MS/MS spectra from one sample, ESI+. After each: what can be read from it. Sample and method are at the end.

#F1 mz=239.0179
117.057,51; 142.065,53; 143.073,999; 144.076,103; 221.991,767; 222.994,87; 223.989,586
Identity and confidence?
Ion C10H12BrN2+, likely [M+H]+ of C10H11BrN2; structure open. Estimated probability 0.99. Elutes at 5.1 min.

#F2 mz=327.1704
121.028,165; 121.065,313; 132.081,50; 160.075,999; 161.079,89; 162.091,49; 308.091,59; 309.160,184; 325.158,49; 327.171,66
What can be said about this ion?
Tentative composition C19H23N2O3+. Estimated probability 0.58. Elutes at 5.1 min.

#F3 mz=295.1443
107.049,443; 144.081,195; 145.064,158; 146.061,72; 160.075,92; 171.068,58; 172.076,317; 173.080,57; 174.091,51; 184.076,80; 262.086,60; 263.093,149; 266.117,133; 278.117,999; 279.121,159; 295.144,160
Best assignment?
Fragment formulas: 278.117 C18H16NO2+, 172.076 C11H10NO+, 107.049 C7H7O+. Ion C18H19N2O2+, likely [M+H]+ of C18H18N2O2; structure open. Estimated probability 0.95. Elutes at 4.3 min.
Ranked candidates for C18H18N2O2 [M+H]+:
- Oc1ccc(CC2NCCc3c2[nH]c2ccc(O)cc32)cc1 (in silico), p=0.13
- other, p=0.87

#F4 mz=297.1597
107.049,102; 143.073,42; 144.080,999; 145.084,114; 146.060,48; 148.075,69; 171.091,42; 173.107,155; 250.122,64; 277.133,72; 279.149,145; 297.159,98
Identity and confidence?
Peaks explained: 279.149 C18H19N2O+, 173.107 C11H13N2+, 144.080 C10H10N+. Ion C18H21N2O2+, likely [M+H]+ of C18H20N2O2; structure open. Estimated probability 0.98. Elutes at 5.2 min.
Ranked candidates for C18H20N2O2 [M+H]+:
- Oc1ccc(C(O)CNCCc2c[nH]c3ccccc23)cc1 (in silico), p=0.16
- other, p=0.84

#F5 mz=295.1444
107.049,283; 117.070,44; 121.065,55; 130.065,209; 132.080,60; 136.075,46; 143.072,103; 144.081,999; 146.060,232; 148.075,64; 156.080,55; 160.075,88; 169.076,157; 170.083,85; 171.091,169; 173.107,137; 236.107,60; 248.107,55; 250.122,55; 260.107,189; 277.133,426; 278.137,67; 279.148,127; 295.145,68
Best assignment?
Peaks explained: 277.133 C18H17N2O+, 146.060 C9H8NO+, 144.081 C10H10N+, 107.049 C7H7O+. Ion C18H19N2O2+, likely [M+H]+ of C18H18N2O2; structure open. Estimated probability 0.97. Elutes at 5.1 min.

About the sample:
Organism or sample type: Dendrilla (sponge)
Study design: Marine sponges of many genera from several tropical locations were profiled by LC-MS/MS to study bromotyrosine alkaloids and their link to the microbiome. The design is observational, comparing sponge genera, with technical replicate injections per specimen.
Run details: extract: dichloromethane-methanol (1:1); setting: Solomon Islands; method: C18 reversed phase, positive ESI, Bruker ImpactII Qq-TOF; material: frozen sponge tissue
Project: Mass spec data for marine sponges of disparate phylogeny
